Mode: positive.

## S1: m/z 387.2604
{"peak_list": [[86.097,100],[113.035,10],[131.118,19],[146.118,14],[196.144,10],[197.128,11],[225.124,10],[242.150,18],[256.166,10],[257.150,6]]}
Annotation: Likely formula C18H34N4O5 ([M+H]+, ion C18H35N4O5+). Retention 192 s.
Peak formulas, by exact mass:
86.097 = C5H12N+
113.035 = C4H5N2O2+
131.118 = C6H15N2O+
146.118 = C7H16NO2+
196.144 = C10H18N3O+ loss of C8H17NO4
197.128 = C10H17N2O2+ loss of C8H18N2O3
225.124 = C11H17N2O3+ loss of C7H18N2O2
242.150 = C11H20N3O3+ loss of C7H15NO2
256.166 = C12H22N3O3+ loss of C6H13NO2
257.150 = C12H21N2O4+ loss of C6H14N2O

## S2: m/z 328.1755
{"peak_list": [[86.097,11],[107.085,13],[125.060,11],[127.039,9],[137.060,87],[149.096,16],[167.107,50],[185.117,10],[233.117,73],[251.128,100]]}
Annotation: Composition C16H26NO6+; not identified further. Retention 191 s.
Peak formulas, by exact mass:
107.085 = C8H11+
125.060 = C7H9O2+
127.039 = C6H7O3+
137.060 = C8H9O2+ loss of C8H17NO4
149.096 = C10H13O+ loss of C6H13NO5
167.107 = C10H15O2+ loss of C6H11NO4
185.117 = C10H17O3+ loss of C6H9NO3
233.117 = C14H17O3+ loss of C2H9NO3
251.128 = C14H19O4+ loss of C2H7NO2

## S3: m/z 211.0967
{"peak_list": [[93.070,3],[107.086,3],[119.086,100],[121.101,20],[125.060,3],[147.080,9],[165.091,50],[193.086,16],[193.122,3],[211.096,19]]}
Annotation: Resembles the [M+H]+ spectrum of a known compound (CC(C(=O)O)=C1CCC2(C)CCC(O)C(C)C2C1=O, m/z 267.1591); the precursor differs by -C4H8. (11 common, 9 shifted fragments) Formula C11H14O4, [M+H]+. The scaffold is a hypothesis. Retention 188 s.
Peak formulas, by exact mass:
93.070 = C7H9+ loss of C4H6O4
107.086 = C8H11+ loss of C3H4O4
119.086 = C9H11+ loss of C2H4O4
147.080 = C10H11O+ loss of CH2O2 + H2O
165.091 = C10H13O2+ loss of CH2O2
193.086 = C11H13O3+ loss of H2O
211.096 = C11H15O4+ precursor

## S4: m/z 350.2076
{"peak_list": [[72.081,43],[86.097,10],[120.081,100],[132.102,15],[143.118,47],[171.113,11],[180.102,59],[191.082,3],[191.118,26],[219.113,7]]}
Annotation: Likely formula C18H27N3O4 ([M+H]+, ion C18H28N3O4+). Retention 190 s.
Peak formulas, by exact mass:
72.081 = C4H10N+
86.097 = C5H12N+
120.081 = C8H10N+
132.102 = C6H14NO2+
143.118 = C7H15N2O+
171.113 = C8H15N2O2+ loss of C10H13NO2
180.102 = C10H14NO2+ loss of C8H14N2O2
191.118 = C11H15N2O+ loss of C7H13NO3
219.113 = C12H15N2O2+ loss of C6H13NO2

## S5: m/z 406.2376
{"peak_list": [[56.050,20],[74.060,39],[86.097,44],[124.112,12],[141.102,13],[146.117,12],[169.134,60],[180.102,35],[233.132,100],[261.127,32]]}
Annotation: Likely formula C18H35N3O5S ([M+H]+, ion C18H36N3O5S+). Retention 193 s.
Peak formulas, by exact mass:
56.050 = C3H6N+
74.060 = C3H8NO+
86.097 = C5H12N+
124.112 = C8H14N+
141.102 = C7H13N2O+
146.117 = C7H16NO2+
169.134 = C9H17N2O+
180.102 = C10H14NO2+
233.132 = C10H21N2O2S+ loss of C8H15NO3
261.127 = C11H21N2O3S+ loss of C7H15NO2

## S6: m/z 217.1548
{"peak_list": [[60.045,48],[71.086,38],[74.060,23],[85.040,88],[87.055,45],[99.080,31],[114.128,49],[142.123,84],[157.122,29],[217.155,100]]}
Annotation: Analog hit: prima-1 | O=C1C2CCN(CC2)C1(CO)CO | [M+NH4]+ | delta +14.0157 | +CH2. (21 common, 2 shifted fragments) Ion C10H21N2O3+, neutral C10H17NO3. Most simply one more CH2 (methylated form or homolog), position undetermined. The scaffold is a hypothesis. Retention 181 s.
Peak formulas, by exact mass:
60.045 = C2H6NO+ loss of C8H15NO2
71.086 = C5H11+ loss of C5H10N2O3
74.060 = C3H8NO+ loss of C7H13NO2
85.040 = C3H5N2O+ loss of C7H16O2
87.055 = C3H7N2O+ loss of C7H14O2
99.080 = C6H11O+ loss of C4H10N2O2
114.128 = C7H16N+ loss of C3H5NO3
142.123 = C8H16NO+ loss of C2H5NO2
157.122 = C9H17O2+ loss of CH4N2O
217.155 = C10H21N2O3+ precursor

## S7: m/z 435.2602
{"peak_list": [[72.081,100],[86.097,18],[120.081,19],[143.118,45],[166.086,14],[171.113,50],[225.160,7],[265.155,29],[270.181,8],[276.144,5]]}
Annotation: Likely formula C22H34N4O5 ([M+H]+, ion C22H35N4O5+). Retention 182 s.
Peak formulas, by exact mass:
72.081 = C4H10N+
86.097 = C5H12N+
120.081 = C8H10N+
143.118 = C7H15N2O+
166.086 = C9H12NO2+
171.113 = C8H15N2O2+
225.160 = C12H21N2O2+
265.155 = C14H21N2O3+ loss of C8H14N2O2
270.181 = C13H24N3O3+ loss of C9H11NO2

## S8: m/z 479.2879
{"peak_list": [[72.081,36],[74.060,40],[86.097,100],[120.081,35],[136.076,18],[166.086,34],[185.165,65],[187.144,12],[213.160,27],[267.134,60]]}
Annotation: Likely formula C24H38N4O6 ([M+H]+, ion C24H39N4O6+). Retention 190 s.
Peak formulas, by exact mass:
72.081 = C4H10N+
74.060 = C3H8NO+
86.097 = C5H12N+
120.081 = C8H10N+
136.076 = C8H10NO+
166.086 = C9H12NO2+
185.165 = C10H21N2O+
187.144 = C9H19N2O2+
213.160 = C11H21N2O2+
267.134 = C13H19N2O4+

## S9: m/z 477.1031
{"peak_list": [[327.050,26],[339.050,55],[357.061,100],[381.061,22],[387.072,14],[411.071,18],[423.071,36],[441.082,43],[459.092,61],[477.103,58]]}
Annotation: Composition C22H21O12+; not identified further. Retention 187 s.
Peak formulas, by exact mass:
327.050 = C17H11O7+ loss of C5H10O5
339.050 = C18H11O7+ loss of C4H10O5
357.061 = C18H13O8+ loss of C4H8O4
381.061 = C20H13O8+ loss of C2H8O4
387.072 = C19H15O9+ loss of C3H6O3
411.071 = C21H15O9+ loss of CH6O3
423.071 = C22H15O9+ loss of 3 H2O
441.082 = C22H17O10+ loss of 2 H2O
459.092 = C22H19O11+ loss of H2O
477.103 = C22H21O12+ precursor

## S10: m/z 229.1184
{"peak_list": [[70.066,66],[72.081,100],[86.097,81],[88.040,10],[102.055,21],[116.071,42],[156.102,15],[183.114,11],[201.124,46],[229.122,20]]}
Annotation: Best ion formula, uncertain: C10H17N2O4+. Retention 182 s.
Peak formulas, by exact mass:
70.066 = C4H8N+ loss of C6H9NO4
72.081 = C4H10N+ loss of C6H7NO4
86.097 = C5H12N+ loss of C5H5NO4
88.040 = C3H6NO2+ loss of C7H11NO2
102.055 = C4H8NO2+ loss of C6H9NO2
116.071 = C5H10NO2+ loss of C5H7NO2
156.102 = C8H14NO2+ loss of C2H3NO2
201.124 = C9H17N2O3+ loss of CO

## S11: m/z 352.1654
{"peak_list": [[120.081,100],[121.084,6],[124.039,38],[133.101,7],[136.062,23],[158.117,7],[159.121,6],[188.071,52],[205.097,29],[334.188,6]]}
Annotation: [M+H]+ of C20H21N3O3. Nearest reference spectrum H-phe-trp-oh, NC(Cc1ccccc1)C(=O)NC(Cc1c[nH]c2ccccc12)C(=O)O; the fit is partial, so an isomer is as likely. Retention 188 s.
Peak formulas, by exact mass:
120.081 = C8H10N+
158.117 = C8H16NO2+ loss of C12H6N2O
188.071 = C11H10NO2+ loss of C9H12N2O
205.097 = C11H13N2O2+ loss of C9H9NO

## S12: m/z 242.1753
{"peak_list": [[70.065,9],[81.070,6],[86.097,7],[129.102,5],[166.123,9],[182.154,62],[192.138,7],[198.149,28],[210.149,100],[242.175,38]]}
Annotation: Composition C13H24NO3+; not identified further. Retention 183 s.
Peak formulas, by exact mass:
70.065 = C4H8N+ loss of C9H16O3
81.070 = C6H9+ loss of C7H15NO3
86.097 = C5H12N+ loss of C8H12O3
166.123 = C10H16NO+ loss of C3H8O2
182.154 = C11H20NO+ loss of C2H4O2
192.138 = C12H18NO+ loss of CH6O2
198.149 = C11H20NO2+ loss of C2H4O
210.149 = C12H20NO2+ loss of CH4O
242.175 = C13H24NO3+ precursor

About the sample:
Source given for the study: environmental samples
Acquired on: Q Exactive
Preparation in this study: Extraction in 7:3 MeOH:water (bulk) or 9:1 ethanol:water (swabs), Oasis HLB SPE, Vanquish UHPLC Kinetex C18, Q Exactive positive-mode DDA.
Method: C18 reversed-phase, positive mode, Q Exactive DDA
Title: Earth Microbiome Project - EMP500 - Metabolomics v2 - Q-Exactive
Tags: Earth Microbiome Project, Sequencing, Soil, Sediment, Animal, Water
